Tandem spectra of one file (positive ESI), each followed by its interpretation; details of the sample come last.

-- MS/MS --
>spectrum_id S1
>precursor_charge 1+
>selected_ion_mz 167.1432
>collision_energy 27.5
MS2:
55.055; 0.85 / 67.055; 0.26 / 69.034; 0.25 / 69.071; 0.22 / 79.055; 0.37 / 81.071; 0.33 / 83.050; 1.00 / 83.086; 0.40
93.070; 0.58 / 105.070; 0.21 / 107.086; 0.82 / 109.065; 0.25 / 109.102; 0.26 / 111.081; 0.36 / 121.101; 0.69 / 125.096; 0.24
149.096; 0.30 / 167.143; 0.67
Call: Likely formula C11H18O ([M+H]+, ion C11H19O+). Estimated probability 0.96.
Fragment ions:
- 55.055: C4H7+ (loss of C7H12O)
- 67.055: C5H7+ (loss of C6H12O)
- 69.034: C4H5O+ (loss of C7H14)
- 69.071: C5H9+ (loss of C6H10O)
- 79.055: C6H7+ (loss of C5H12O)
- 81.071: C6H9+ (loss of C5H10O)
- 83.050: C5H7O+ (loss of C6H12)
- 83.086: C6H11+ (loss of C5H8O)
- 93.070: C7H9+ (loss of C4H10O)
- 105.070: C8H9+ (loss of C3H10O)
- 107.086: C8H11+ (loss of C3H8O)
- 109.065: C7H9O+ (loss of C4H10)
- 109.102: C8H13+ (loss of C3H6O)
- 111.081: C7H11O+ (loss of C4H8)
- 121.101: C9H13+ (loss of C2H6O)
- 125.096: C8H13O+ (loss of C3H6)
- 167.143: C11H19O+ precursor

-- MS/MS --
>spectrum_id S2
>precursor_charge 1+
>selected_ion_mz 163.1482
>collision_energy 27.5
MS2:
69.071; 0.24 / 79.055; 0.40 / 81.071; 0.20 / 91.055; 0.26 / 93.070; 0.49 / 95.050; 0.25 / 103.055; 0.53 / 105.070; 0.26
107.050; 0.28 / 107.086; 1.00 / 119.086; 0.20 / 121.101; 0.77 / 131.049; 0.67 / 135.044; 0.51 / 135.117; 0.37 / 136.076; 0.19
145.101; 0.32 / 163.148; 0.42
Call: The ion is C12H19+. Estimated probability 1.00.
Fragment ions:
- 69.071: C5H9+ (loss of C7H10)
- 79.055: C6H7+ (loss of C6H12)
- 81.071: C6H9+ (loss of C6H10)
- 91.055: C7H7+ (loss of C5H12)
- 93.070: C7H9+ (loss of C5H10)
- 105.070: C8H9+ (loss of C4H10)
- 107.086: C8H11+ (loss of C4H8)
- 119.086: C9H11+ (loss of C3H8)
- 121.101: C9H13+ (loss of C3H6)
- 135.117: C10H15+ (loss of C2H4)
- 163.148: C12H19+ precursor

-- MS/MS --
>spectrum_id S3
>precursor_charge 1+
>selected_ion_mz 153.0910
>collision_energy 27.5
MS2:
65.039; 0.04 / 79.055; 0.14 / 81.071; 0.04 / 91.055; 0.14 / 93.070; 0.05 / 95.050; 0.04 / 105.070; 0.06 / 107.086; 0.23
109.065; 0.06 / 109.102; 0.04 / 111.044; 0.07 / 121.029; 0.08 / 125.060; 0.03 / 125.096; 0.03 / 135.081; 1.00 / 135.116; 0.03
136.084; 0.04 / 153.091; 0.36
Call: Likely formula C9H12O2 ([M+H]+, ion C9H13O2+). Estimated probability 0.93.
Fragment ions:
- 65.039: C5H5+ (loss of C4H8O2)
- 79.055: C6H7+ (loss of C3H6O2)
- 81.071: C6H9+ (loss of C3H4O2)
- 91.055: C7H7+ (loss of C2H6O2)
- 93.070: C7H9+ (loss of C2H4O2)
- 105.070: C8H9+ (loss of CH4O2)
- 107.086: C8H11+ (loss of CH2O2)
- 109.065: C7H9O+ (loss of C2H4O)
- 111.044: C6H7O2+ (loss of C3H6)
- 135.081: C9H11O+ (loss of H2O)
- 153.091: C9H13O2+ precursor

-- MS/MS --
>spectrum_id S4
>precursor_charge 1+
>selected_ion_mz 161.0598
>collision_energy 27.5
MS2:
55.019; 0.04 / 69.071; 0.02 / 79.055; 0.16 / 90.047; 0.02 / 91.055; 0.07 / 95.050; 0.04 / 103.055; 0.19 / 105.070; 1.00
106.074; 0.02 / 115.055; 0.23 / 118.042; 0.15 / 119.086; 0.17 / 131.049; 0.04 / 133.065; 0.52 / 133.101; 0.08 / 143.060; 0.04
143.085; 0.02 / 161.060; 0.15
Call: The ion is C10H9O2+. Estimated probability 1.00.
Fragment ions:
- 55.019: C3H3O+ (loss of C7H6O)
- 79.055: C6H7+ (loss of C4H2O2)
- 91.055: C7H7+ (loss of C3H2O2)
- 103.055: C8H7+ (loss of C2H2O2)
- 105.070: C8H9+ (loss of C2O2)
- 115.055: C9H7+ (loss of CH2O2)
- 118.042: C8H6O+•
- 131.049: C9H7O+ (loss of CH2O)
- 133.065: C9H9O+ (loss of CO)
- 161.060: C10H9O2+ precursor
Candidates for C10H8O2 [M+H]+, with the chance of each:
- 0.09 Viburtinal, Cc1cocc2c(C=O)ccc1-2
- 0.04 3-methyl-1-benzofuran-7-carbaldehyde, Cc1coc2c(C=O)cccc12
- 0.87 other

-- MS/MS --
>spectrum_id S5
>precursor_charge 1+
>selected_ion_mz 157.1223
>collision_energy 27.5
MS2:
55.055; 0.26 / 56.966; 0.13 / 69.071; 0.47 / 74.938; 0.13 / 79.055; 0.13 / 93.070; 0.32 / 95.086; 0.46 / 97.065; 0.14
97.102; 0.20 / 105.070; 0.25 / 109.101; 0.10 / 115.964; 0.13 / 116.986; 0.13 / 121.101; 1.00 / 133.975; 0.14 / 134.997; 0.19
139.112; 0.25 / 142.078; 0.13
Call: Likely formula C9H16O2 ([M+H]+, ion C9H17O2+). Estimated probability 0.95.
Fragment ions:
- 55.055: C4H7+ (loss of C5H10O2)
- 69.071: C5H9+ (loss of C4H8O2)
- 79.055: C6H7+ (loss of C3H10O2)
- 93.070: C7H9+ (loss of C2H8O2)
- 95.086: C7H11+ (loss of C2H6O2)
- 97.065: C6H9O+ (loss of C3H8O)
- 97.102: C7H13+ (loss of C2H4O2)
- 105.070: C8H9+ (loss of CH8O2)
- 109.101: C8H13+ (loss of CH4O2)
- 121.101: C9H13+ (loss of 2 H2O)
- 139.112: C9H15O+ (loss of H2O)

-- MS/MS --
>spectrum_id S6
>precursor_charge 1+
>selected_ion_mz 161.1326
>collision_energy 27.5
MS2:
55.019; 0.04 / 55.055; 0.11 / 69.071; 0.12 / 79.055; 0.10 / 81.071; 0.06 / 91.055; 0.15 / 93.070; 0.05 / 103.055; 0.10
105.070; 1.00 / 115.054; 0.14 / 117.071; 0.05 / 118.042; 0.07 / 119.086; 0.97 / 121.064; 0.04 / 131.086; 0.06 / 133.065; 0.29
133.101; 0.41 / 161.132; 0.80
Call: The ion is C12H17+. Estimated probability 1.00.
Fragment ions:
- 55.055: C4H7+ (loss of C8H10)
- 69.071: C5H9+ (loss of C7H8)
- 79.055: C6H7+ (loss of C6H10)
- 81.071: C6H9+ (loss of C6H8)
- 91.055: C7H7+ (loss of C5H10)
- 93.070: C7H9+ (loss of C5H8)
- 103.055: C8H7+ (loss of C4H10)
- 105.070: C8H9+ (loss of C4H8)
- 117.071: C9H9+ (loss of C3H8)
- 119.086: C9H11+ (loss of C3H6)
- 131.086: C10H11+ (loss of C2H6)
- 133.101: C10H13+ (loss of C2H4)
- 161.132: C12H17+ precursor
Candidates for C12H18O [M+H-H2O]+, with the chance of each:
- 0.13 1-ethenyl-2-methyl-5-prop-1-en-2-ylcyclohex-2-en-1-ol, C=CC1(O)CC(C(=C)C)CC=C1C
- 0.07 CC1(C)C2CC=C(C3(O)CC3)C1C2
- 0.04 3-(6,6-dimethyl-2-bicyclo[3.1.1]hept-2-enyl)prop-2-en-1-ol, CC1(C)C2CC=C(C=CCO)C1C2
- 0.03 4,7-dimethyl-2,3,4,4a,5,6-hexahydronaphthalen-2-ol, CC1=CC2=CC(O)CC(C)C2CC1
- 0.73 other

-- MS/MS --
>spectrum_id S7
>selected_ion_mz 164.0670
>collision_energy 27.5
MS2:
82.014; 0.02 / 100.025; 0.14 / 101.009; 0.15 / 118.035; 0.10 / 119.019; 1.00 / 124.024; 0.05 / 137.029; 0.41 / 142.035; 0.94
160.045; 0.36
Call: Unknown.

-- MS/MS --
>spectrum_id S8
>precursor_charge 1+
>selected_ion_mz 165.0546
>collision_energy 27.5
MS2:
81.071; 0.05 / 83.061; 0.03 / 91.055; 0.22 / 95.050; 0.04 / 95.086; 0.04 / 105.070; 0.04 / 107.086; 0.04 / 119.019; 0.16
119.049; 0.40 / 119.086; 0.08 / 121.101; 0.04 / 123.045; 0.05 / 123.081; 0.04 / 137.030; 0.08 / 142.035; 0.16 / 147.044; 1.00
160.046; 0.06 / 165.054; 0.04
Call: The ion is C9H9O3+. Likely class: Cinnamic acids and derivatives. Estimated probability 1.00.
Fragment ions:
- 81.071: C6H9+ (loss of C3O3)
- 91.055: C7H7+ (loss of C2H2O3)
- 95.050: C6H7O+ (loss of C3H2O2)
- 119.049: C8H7O+ (loss of CH2O2)
- 123.045: C7H7O2+ (loss of C2H2O)
- 147.044: C9H7O2+ (loss of H2O)
- 165.054: C9H9O3+ precursor

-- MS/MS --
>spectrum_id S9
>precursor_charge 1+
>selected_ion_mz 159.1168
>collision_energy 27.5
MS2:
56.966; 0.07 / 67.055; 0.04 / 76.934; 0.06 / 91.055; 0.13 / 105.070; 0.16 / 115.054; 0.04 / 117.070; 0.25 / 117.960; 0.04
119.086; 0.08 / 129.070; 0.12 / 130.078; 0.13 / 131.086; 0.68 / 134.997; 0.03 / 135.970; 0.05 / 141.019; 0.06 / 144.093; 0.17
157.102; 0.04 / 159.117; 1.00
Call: The ion is C12H15+. Estimated probability 1.00.
Fragment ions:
- 67.055: C5H7+ (loss of C7H8)
- 91.055: C7H7+ (loss of C5H8)
- 105.070: C8H9+ (loss of C4H6)
- 115.054: C9H7+ (loss of C3H8)
- 117.070: C9H9+ (loss of C3H6)
- 119.086: C9H11+ (loss of C3H4)
- 129.070: C10H9+ (loss of C2H6)
- 130.078: C10H10+•
- 131.086: C10H11+ (loss of C2H4)
- 144.093: C11H12+•
- 159.117: C12H15+ precursor

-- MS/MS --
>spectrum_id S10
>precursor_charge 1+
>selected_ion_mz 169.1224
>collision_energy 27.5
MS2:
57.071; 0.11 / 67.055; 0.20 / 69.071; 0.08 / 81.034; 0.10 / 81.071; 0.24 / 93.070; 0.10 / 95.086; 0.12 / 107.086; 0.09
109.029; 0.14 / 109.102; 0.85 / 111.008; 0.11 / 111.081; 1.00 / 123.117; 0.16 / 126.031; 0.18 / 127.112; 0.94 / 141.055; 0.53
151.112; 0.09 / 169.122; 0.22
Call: The ion is C10H17O2+. Estimated probability 1.00.
Fragment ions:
- 57.071: C4H9+ (loss of C6H8O2)
- 67.055: C5H7+ (loss of C5H10O2)
- 69.071: C5H9+ (loss of C5H8O2)
- 81.034: C5H5O+ (loss of C5H12O)
- 81.071: C6H9+ (loss of C4H8O2)
- 93.070: C7H9+ (loss of C3H8O2)
- 95.086: C7H11+ (loss of C3H6O2)
- 107.086: C8H11+ (loss of C2H6O2)
- 109.102: C8H13+ (loss of C2H4O2)
- 111.081: C7H11O+ (loss of C3H6O)
- 123.117: C9H15+ (loss of CH2O2)
- 127.112: C8H15O+ (loss of C2H2O)
- 151.112: C10H15O+ (loss of H2O)
- 169.122: C10H17O2+ precursor

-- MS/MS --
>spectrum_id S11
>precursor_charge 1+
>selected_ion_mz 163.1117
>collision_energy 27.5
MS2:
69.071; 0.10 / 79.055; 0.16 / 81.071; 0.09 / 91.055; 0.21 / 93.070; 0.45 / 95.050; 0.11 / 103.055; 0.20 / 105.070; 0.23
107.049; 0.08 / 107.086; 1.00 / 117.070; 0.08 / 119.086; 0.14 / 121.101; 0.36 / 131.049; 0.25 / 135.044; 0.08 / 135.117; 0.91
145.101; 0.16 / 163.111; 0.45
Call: The ion is C11H15O+. Estimated probability 1.00.
Fragment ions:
- 69.071: C5H9+ (loss of C6H6O)
- 79.055: C6H7+ (loss of C5H8O)
- 81.071: C6H9+ (loss of C5H6O)
- 91.055: C7H7+ (loss of C4H8O)
- 93.070: C7H9+ (loss of C4H6O)
- 95.050: C6H7O+ (loss of C5H8)
- 103.055: C8H7+ (loss of C3H8O)
- 105.070: C8H9+ (loss of C3H6O)
- 107.049: C7H7O+ (loss of C4H8)
- 107.086: C8H11+ (loss of C3H4O)
- 117.070: C9H9+ (loss of C2H6O)
- 119.086: C9H11+ (loss of C2H4O)
- 121.101: C9H13+ (loss of C2H2O)
- 135.117: C10H15+ (loss of CO)
- 145.101: C11H13+ (loss of H2O)
- 163.111: C11H15O+ precursor

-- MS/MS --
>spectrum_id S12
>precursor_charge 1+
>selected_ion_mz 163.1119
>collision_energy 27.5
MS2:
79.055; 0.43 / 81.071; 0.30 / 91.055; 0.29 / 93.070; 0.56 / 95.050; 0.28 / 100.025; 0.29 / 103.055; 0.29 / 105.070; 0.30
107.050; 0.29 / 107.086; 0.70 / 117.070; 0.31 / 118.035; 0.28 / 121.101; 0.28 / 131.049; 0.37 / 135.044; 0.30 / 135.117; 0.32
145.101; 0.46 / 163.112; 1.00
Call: The ion is C11H15O+. Estimated probability 1.00.
Fragment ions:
- 79.055: C6H7+ (loss of C5H8O)
- 81.071: C6H9+ (loss of C5H6O)
- 91.055: C7H7+ (loss of C4H8O)
- 93.070: C7H9+ (loss of C4H6O)
- 95.050: C6H7O+ (loss of C5H8)
- 103.055: C8H7+ (loss of C3H8O)
- 105.070: C8H9+ (loss of C3H6O)
- 107.050: C7H7O+ (loss of C4H8)
- 107.086: C8H11+ (loss of C3H4O)
- 117.070: C9H9+ (loss of C2H6O)
- 121.101: C9H13+ (loss of C2H2O)
- 135.117: C10H15+ (loss of CO)
- 145.101: C11H13+ (loss of H2O)
- 163.112: C11H15O+ precursor

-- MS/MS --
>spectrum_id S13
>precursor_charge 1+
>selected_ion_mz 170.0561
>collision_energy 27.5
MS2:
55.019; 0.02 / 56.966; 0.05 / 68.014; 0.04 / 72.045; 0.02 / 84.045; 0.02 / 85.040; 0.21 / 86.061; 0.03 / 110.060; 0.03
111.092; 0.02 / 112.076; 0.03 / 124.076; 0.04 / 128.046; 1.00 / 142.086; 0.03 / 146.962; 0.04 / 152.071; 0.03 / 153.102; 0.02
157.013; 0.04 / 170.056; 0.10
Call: Likely formula C6H7N3O3 ([M+H]+, ion C6H8N3O3+). Estimated probability 0.95.
Fragment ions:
- 85.040: C3H5N2O+ (loss of C3H3NO2)
- 128.046: C4H6N3O2+ (loss of C2H2O)
- 170.056: C6H8N3O3+ precursor
Candidates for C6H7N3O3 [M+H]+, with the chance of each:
- 0.18 N-(2,4-dioxo-1H-pyrimidin-6-yl)acetamide, CC(=O)Nc1cc(=O)[nH]c(=O)[nH]1
- 0.82 other

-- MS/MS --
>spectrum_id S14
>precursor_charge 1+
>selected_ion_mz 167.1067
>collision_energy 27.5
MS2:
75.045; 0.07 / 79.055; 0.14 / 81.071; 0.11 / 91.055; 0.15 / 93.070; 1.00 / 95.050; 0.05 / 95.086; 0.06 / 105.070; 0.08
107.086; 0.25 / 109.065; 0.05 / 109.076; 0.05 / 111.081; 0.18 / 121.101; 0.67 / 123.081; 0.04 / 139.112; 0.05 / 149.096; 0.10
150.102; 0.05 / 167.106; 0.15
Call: Likely formula C10H14O2 ([M+H]+, ion C10H15O2+). Estimated probability 0.94.
Fragment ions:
- 75.045: C3H7O2+ (loss of C7H8)
- 79.055: C6H7+ (loss of C4H8O2)
- 81.071: C6H9+ (loss of C4H6O2)
- 91.055: C7H7+ (loss of C3H8O2)
- 93.070: C7H9+ (loss of C3H6O2)
- 95.050: C6H7O+ (loss of C4H8O)
- 95.086: C7H11+ (loss of C3H4O2)
- 105.070: C8H9+ (loss of C2H6O2)
- 107.086: C8H11+ (loss of C2H4O2)
- 109.065: C7H9O+ (loss of C3H6O)
- 111.081: C7H11O+ (loss of C3H4O)
- 121.101: C9H13+ (loss of CH2O2)
- 123.081: C8H11O+ (loss of C2H4O)
- 139.112: C9H15O+ (loss of CO)
- 149.096: C10H13O+ (loss of H2O)
- 167.106: C10H15O2+ precursor
Candidates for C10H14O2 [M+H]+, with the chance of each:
- 0.08 Nepetalactone, CC1=COC(=O)C2C(C)CCC12
- 0.08 3-propan-2-ylidene-5-prop-1-en-2-yloxolan-2-one, C=C(C)C1CC(=C(C)C)C(=O)O1
- 0.04 Mintlactone, CC1=C2CCC(C)CC2OC1=O
- 0.04 2,4-dimethyl-3-(2-methylprop-1-enyl)-2H-furan-5-one, CC(C)=CC1=C(C)C(=O)OC1C
- 0.76 other

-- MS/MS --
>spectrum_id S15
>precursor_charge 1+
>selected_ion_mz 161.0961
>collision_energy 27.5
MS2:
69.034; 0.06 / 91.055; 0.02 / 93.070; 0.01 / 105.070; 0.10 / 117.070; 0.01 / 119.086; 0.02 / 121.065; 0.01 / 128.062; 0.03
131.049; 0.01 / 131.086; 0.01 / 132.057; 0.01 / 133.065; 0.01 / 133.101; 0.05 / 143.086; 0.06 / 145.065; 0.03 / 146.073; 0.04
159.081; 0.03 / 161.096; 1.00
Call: The ion is C11H13O+. Estimated probability 1.00.
Fragment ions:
- 69.034: C4H5O+ (loss of C7H8)
- 91.055: C7H7+ (loss of C4H6O)
- 93.070: C7H9+ (loss of C4H4O)
- 105.070: C8H9+ (loss of C3H4O)
- 117.070: C9H9+ (loss of C2H4O)
- 119.086: C9H11+ (loss of C2H2O)
- 121.065: C8H9O+ (loss of C3H4)
- 128.062: C10H8+•
- 131.049: C9H7O+ (loss of C2H6)
- 131.086: C10H11+ (loss of CH2O)
- 133.065: C9H9O+ (loss of C2H4)
- 133.101: C10H13+ (loss of CO)
- 143.086: C11H11+ (loss of H2O)
- 145.065: C10H9O+ (loss of CH4)
- 146.073: C10H10O+•
- 161.096: C11H13O+ precursor

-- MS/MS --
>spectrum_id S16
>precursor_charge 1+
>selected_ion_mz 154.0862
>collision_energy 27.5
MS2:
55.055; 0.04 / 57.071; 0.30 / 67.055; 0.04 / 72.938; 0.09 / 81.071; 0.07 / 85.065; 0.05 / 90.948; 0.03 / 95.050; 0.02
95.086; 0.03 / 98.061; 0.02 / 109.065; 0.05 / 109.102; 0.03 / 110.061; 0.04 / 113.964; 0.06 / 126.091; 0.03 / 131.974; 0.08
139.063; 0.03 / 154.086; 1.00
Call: The ion is C8H12NO2+. Estimated probability 0.98.
Fragment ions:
- 55.055: C4H7+ (loss of C4H5NO2)
- 57.071: C4H9+ (loss of C4H3NO2)
- 67.055: C5H7+ (loss of C3H5NO2)
- 81.071: C6H9+ (loss of C2H3NO2)
- 85.065: C5H9O+ (loss of C3H3NO)
- 95.050: C6H7O+ (loss of C2H5NO)
- 95.086: C7H11+ (loss of CHNO2)
- 98.061: C5H8NO+ (loss of C3H4O)
- 109.065: C7H9O+ (loss of CH3NO)
- 110.061: C6H8NO+ (loss of C2H4O)
- 126.091: C7H12NO+ (loss of CO)
- 139.063: C7H9NO2+•
- 154.086: C8H12NO2+ precursor

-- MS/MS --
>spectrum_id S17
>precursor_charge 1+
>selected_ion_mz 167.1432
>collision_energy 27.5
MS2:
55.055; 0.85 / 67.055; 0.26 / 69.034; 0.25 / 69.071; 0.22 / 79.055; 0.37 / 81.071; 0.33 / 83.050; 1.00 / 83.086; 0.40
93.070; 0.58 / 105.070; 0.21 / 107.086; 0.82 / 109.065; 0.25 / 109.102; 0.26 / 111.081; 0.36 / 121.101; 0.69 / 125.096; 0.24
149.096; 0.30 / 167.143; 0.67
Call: Likely formula C11H18O ([M+H]+, ion C11H19O+). Estimated probability 0.96.
Fragment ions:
- 55.055: C4H7+ (loss of C7H12O)
- 67.055: C5H7+ (loss of C6H12O)
- 69.034: C4H5O+ (loss of C7H14)
- 69.071: C5H9+ (loss of C6H10O)
- 79.055: C6H7+ (loss of C5H12O)
- 81.071: C6H9+ (loss of C5H10O)
- 83.050: C5H7O+ (loss of C6H12)
- 83.086: C6H11+ (loss of C5H8O)
- 93.070: C7H9+ (loss of C4H10O)
- 105.070: C8H9+ (loss of C3H10O)
- 107.086: C8H11+ (loss of C3H8O)
- 109.065: C7H9O+ (loss of C4H10)
- 109.102: C8H13+ (loss of C3H6O)
- 111.081: C7H11O+ (loss of C4H8)
- 121.101: C9H13+ (loss of C2H6O)
- 125.096: C8H13O+ (loss of C3H6)
- 167.143: C11H19O+ precursor

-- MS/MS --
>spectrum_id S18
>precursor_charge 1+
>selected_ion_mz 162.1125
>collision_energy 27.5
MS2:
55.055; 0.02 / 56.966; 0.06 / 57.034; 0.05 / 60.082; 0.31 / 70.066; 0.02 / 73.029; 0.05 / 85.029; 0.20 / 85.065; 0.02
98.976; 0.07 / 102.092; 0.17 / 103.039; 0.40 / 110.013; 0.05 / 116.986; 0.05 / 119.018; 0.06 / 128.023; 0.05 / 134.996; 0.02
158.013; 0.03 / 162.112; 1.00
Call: The ion is C7H16NO3+. Estimated probability 1.00.
Fragment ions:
- 55.055: C4H7+ (loss of C3H9NO3)
- 57.034: C3H5O+ (loss of C4H11NO2)
- 60.082: C3H10N+ (loss of C4H6O3)
- 70.066: C4H8N+ (loss of C3H8O3)
- 73.029: C3H5O2+ (loss of C4H11NO)
- 85.029: C4H5O2+ (loss of C3H11NO)
- 85.065: C5H9O+ (loss of C2H7NO2)
- 102.092: C5H12NO+ (loss of C2H4O2)
- 103.039: C4H7O3+ (loss of C3H9N)
- 162.112: C7H16NO3+ precursor

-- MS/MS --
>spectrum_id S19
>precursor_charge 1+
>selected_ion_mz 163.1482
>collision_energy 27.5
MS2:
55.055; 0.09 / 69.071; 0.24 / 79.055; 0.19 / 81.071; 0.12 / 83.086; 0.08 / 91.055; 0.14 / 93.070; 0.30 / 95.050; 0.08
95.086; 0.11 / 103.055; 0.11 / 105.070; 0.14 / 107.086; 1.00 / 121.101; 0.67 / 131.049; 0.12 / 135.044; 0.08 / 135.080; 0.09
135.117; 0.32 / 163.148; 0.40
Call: The ion is C12H19+. Estimated probability 1.00.
Fragment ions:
- 55.055: C4H7+ (loss of C8H12)
- 69.071: C5H9+ (loss of C7H10)
- 79.055: C6H7+ (loss of C6H12)
- 81.071: C6H9+ (loss of C6H10)
- 83.086: C6H11+ (loss of C6H8)
- 91.055: C7H7+ (loss of C5H12)
- 93.070: C7H9+ (loss of C5H10)
- 95.086: C7H11+ (loss of C5H8)
- 105.070: C8H9+ (loss of C4H10)
- 107.086: C8H11+ (loss of C4H8)
- 121.101: C9H13+ (loss of C3H6)
- 135.117: C10H15+ (loss of C2H4)
- 163.148: C12H19+ precursor

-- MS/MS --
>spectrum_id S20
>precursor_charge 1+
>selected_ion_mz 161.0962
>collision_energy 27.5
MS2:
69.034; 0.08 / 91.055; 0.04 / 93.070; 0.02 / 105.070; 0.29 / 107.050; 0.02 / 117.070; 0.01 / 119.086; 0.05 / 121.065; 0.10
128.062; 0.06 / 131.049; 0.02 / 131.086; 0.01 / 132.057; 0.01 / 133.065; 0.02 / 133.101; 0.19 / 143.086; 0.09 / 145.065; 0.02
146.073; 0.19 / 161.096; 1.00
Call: The ion is C11H13O+. Estimated probability 1.00.
Fragment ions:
- 69.034: C4H5O+ (loss of C7H8)
- 91.055: C7H7+ (loss of C4H6O)
- 93.070: C7H9+ (loss of C4H4O)
- 105.070: C8H9+ (loss of C3H4O)
- 107.050: C7H7O+ (loss of C4H6)
- 117.070: C9H9+ (loss of C2H4O)
- 119.086: C9H11+ (loss of C2H2O)
- 121.065: C8H9O+ (loss of C3H4)
- 128.062: C10H8+•
- 131.049: C9H7O+ (loss of C2H6)
- 131.086: C10H11+ (loss of CH2O)
- 133.065: C9H9O+ (loss of C2H4)
- 133.101: C10H13+ (loss of CO)
- 143.086: C11H11+ (loss of H2O)
- 145.065: C10H9O+ (loss of CH4)
- 146.073: C10H10O+•
- 161.096: C11H13O+ precursor
Candidates, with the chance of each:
- 0.04 2,8-dimethyl-3,4-dihydro-2H-chromen-4-ol, Cc1cccc2c1OC(C)CC2O as [M+H-H2O]+
- 0.03 2,6-dimethyl-2H-chromene, Cc1ccc2c(c1)C=CC(C)O2 as [M+H]+
- 0.03 2,7-dimethyl-2H-chromene, Cc1ccc2c(c1)OC(C)C=C2 as [M+H]+
- 0.03 Cc1ccc2c(c1)C(O)C(C)CO2 as [M+H-H2O]+ (in silico)
- 0.87 other

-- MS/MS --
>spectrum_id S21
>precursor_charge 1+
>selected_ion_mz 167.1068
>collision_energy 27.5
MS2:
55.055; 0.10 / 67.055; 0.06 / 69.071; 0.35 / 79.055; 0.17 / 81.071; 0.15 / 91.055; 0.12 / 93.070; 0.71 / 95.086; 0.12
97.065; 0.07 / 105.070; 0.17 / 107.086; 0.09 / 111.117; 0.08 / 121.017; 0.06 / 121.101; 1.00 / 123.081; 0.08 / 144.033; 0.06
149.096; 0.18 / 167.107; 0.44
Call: Likely formula C10H14O2 ([M+H]+, ion C10H15O2+). Estimated probability 0.96.
Fragment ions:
- 55.055: C4H7+ (loss of C6H8O2)
- 67.055: C5H7+ (loss of C5H8O2)
- 69.071: C5H9+ (loss of C5H6O2)
- 79.055: C6H7+ (loss of C4H8O2)
- 81.071: C6H9+ (loss of C4H6O2)
- 91.055: C7H7+ (loss of C3H8O2)
- 93.070: C7H9+ (loss of C3H6O2)
- 95.086: C7H11+ (loss of C3H4O2)
- 97.065: C6H9O+ (loss of C4H6O)
- 105.070: C8H9+ (loss of C2H6O2)
- 107.086: C8H11+ (loss of C2H4O2)
- 111.117: C8H15+ (loss of C2O2)
- 121.101: C9H13+ (loss of CH2O2)
- 123.081: C8H11O+ (loss of C2H4O)
- 149.096: C10H13O+ (loss of H2O)
- 167.107: C10H15O2+ precursor
Candidates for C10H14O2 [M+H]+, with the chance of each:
- 0.08 Nepetalactone, CC1=COC(=O)C2C(C)CCC12
- 0.08 3-propan-2-ylidene-5-prop-1-en-2-yloxolan-2-one, C=C(C)C1CC(=C(C)C)C(=O)O1
- 0.04 Mintlactone, CC1=C2CCC(C)CC2OC1=O
- 0.04 2,4-dimethyl-3-(2-methylprop-1-enyl)-2H-furan-5-one, CC(C)=CC1=C(C)C(=O)OC1C
- 0.76 other

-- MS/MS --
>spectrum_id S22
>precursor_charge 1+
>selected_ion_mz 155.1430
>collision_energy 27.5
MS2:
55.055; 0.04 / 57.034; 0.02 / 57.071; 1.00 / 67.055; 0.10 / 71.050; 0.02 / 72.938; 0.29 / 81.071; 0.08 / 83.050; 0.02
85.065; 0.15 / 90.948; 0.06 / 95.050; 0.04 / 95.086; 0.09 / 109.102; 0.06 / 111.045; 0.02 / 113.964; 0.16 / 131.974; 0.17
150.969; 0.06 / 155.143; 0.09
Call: Likely formula C10H18O ([M+H]+, ion C10H19O+). Estimated probability 0.97.
Fragment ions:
- 57.071: C4H9+ (loss of C6H10O)
- 67.055: C5H7+ (loss of C5H12O)
- 81.071: C6H9+ (loss of C4H10O)
- 85.065: C5H9O+ (loss of C5H10)
- 95.086: C7H11+ (loss of C3H8O)
- 109.102: C8H13+ (loss of C2H6O)
- 155.143: C10H19O+ precursor

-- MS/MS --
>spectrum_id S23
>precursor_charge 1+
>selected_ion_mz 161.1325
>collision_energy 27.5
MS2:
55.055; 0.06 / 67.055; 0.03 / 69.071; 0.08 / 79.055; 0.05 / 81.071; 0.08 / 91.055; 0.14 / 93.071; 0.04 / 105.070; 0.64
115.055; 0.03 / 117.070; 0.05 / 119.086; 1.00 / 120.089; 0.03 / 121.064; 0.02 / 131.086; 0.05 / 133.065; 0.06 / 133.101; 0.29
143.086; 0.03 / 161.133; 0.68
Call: The ion is C12H17+. Estimated probability 0.99.
Fragment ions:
- 55.055: C4H7+ (loss of C8H10)
- 69.071: C5H9+ (loss of C7H8)
- 79.055: C6H7+ (loss of C6H10)
- 81.071: C6H9+ (loss of C6H8)
- 91.055: C7H7+ (loss of C5H10)
- 105.070: C8H9+ (loss of C4H8)
- 117.070: C9H9+ (loss of C3H8)
- 119.086: C9H11+ (loss of C3H6)
- 131.086: C10H11+ (loss of C2H6)
- 133.101: C10H13+ (loss of C2H4)
- 161.133: C12H17+ precursor

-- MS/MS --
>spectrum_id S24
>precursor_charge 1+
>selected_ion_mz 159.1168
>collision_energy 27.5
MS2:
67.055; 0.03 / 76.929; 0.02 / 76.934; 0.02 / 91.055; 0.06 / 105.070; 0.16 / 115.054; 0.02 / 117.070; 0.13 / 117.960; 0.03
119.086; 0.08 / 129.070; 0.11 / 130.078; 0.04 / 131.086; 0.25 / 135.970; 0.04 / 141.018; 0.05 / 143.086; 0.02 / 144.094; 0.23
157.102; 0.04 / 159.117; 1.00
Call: The ion is C12H15+. Estimated probability 1.00.
Fragment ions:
- 67.055: C5H7+ (loss of C7H8)
- 91.055: C7H7+ (loss of C5H8)
- 105.070: C8H9+ (loss of C4H6)
- 115.054: C9H7+ (loss of C3H8)
- 117.070: C9H9+ (loss of C3H6)
- 119.086: C9H11+ (loss of C3H4)
- 129.070: C10H9+ (loss of C2H6)
- 130.078: C10H10+•
- 131.086: C10H11+ (loss of C2H4)
- 143.086: C11H11+ (loss of CH4)
- 144.094: C11H12+•
- 159.117: C12H15+ precursor

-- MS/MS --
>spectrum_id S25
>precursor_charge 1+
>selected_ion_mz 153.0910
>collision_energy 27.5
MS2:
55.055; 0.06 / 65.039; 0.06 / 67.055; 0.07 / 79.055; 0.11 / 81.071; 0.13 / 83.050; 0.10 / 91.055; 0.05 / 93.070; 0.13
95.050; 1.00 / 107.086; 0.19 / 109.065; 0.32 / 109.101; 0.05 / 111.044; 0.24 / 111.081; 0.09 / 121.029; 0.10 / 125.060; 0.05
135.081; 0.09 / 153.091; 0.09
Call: The ion is C9H13O2+. Estimated probability 1.00.
Fragment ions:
- 55.055: C4H7+ (loss of C5H6O2)
- 65.039: C5H5+ (loss of C4H8O2)
- 67.055: C5H7+ (loss of C4H6O2)
- 79.055: C6H7+ (loss of C3H6O2)
- 81.071: C6H9+ (loss of C3H4O2)
- 83.050: C5H7O+ (loss of C4H6O)
- 91.055: C7H7+ (loss of C2H6O2)
- 93.070: C7H9+ (loss of C2H4O2)
- 95.050: C6H7O+ (loss of C3H6O)
- 107.086: C8H11+ (loss of CH2O2)
- 109.065: C7H9O+ (loss of C2H4O)
- 109.101: C8H13+ (loss of CO2)
- 111.044: C6H7O2+ (loss of C3H6)
- 111.081: C7H11O+ (loss of C2H2O)
- 125.060: C7H9O2+ (loss of C2H4)
- 135.081: C9H11O+ (loss of H2O)
- 153.091: C9H13O2+ precursor

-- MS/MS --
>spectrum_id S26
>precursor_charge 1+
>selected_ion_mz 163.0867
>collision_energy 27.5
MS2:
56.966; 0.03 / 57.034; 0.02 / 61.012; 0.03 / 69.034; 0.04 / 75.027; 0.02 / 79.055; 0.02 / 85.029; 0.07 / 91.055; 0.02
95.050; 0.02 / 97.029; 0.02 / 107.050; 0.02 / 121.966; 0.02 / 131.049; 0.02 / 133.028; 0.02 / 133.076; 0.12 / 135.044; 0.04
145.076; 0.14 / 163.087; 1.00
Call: Likely formula C9H10N2O ([M+H]+, ion C9H11N2O+). Estimated probability 0.91.
Fragment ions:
- 57.034: C3H5O+ (loss of C6H6N2)
- 69.034: C4H5O+ (loss of C5H6N2)
- 79.055: C6H7+ (loss of C3H4N2O)
- 91.055: C7H7+ (loss of C2H4N2O)
- 95.050: C6H7O+ (loss of C3H4N2)
- 107.050: C7H7O+ (loss of C2H4N2)
- 133.076: C8H9N2+ (loss of CH2O)
- 145.076: C9H9N2+ (loss of H2O)
- 163.087: C9H11N2O+ precursor

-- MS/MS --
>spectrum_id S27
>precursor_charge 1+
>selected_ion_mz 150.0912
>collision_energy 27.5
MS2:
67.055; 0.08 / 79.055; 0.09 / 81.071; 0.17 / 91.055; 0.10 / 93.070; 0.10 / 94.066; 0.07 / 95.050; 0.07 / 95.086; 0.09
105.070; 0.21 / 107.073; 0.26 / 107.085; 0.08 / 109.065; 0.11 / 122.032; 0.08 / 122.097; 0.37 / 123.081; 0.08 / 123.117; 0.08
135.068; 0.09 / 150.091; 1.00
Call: The ion is C9H12NO+. Estimated probability 1.00.
Fragment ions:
- 67.055: C5H7+ (loss of C4H5NO)
- 79.055: C6H7+ (loss of C3H5NO)
- 81.071: C6H9+ (loss of C3H3NO)
- 91.055: C7H7+ (loss of C2H5NO)
- 93.070: C7H9+ (loss of C2H3NO)
- 94.066: C6H8N+ (loss of C3H4O)
- 95.050: C6H7O+ (loss of C3H5N)
- 95.086: C7H11+ (loss of C2HNO)
- 105.070: C8H9+ (loss of CH3NO)
- 107.073: C7H9N+•
- 107.085: C8H11+ (loss of HNCO)
- 109.065: C7H9O+ (loss of C2H3N)
- 122.097: C8H12N+ (loss of CO)
- 123.081: C8H11O+ (loss of HCN)
- 135.068: C8H9NO+•
- 150.091: C9H12NO+ precursor

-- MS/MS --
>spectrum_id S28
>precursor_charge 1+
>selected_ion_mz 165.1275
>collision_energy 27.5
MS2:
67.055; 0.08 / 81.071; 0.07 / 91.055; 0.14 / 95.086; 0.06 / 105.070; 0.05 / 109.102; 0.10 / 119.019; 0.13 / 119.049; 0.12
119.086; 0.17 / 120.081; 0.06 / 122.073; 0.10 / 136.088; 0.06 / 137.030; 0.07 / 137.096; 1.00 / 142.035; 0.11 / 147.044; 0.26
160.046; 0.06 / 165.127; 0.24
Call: The ion is C11H17O+. Estimated probability 1.00.
Fragment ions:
- 67.055: C5H7+ (loss of C6H10O)
- 81.071: C6H9+ (loss of C5H8O)
- 91.055: C7H7+ (loss of C4H10O)
- 95.086: C7H11+ (loss of C4H6O)
- 105.070: C8H9+ (loss of C3H8O)
- 109.102: C8H13+ (loss of C3H4O)
- 119.086: C9H11+ (loss of C2H6O)
- 122.073: C8H10O+•
- 137.096: C9H13O+ (loss of C2H4)
- 165.127: C11H17O+ precursor

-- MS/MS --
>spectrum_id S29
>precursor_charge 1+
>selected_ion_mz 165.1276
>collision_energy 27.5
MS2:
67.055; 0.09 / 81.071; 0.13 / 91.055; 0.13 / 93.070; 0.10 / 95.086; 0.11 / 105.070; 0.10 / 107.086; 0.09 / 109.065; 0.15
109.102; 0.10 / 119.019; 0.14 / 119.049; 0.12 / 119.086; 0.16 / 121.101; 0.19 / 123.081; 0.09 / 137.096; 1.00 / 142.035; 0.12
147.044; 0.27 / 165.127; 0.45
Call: The ion is C11H17O+. Estimated probability 1.00.
Fragment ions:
- 67.055: C5H7+ (loss of C6H10O)
- 81.071: C6H9+ (loss of C5H8O)
- 91.055: C7H7+ (loss of C4H10O)
- 93.070: C7H9+ (loss of C4H8O)
- 95.086: C7H11+ (loss of C4H6O)
- 105.070: C8H9+ (loss of C3H8O)
- 107.086: C8H11+ (loss of C3H6O)
- 109.065: C7H9O+ (loss of C4H8)
- 109.102: C8H13+ (loss of C3H4O)
- 119.086: C9H11+ (loss of C2H6O)
- 121.101: C9H13+ (loss of C2H4O)
- 123.081: C8H11O+ (loss of C3H6)
- 137.096: C9H13O+ (loss of C2H4)
- 165.127: C11H17O+ precursor

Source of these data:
Species named by the depositors: Causonis japonica
Mass spectrometer: Q Exactive
Data set: Reference metabolome of Causonis japonica, several tissues, redundant spectra removed
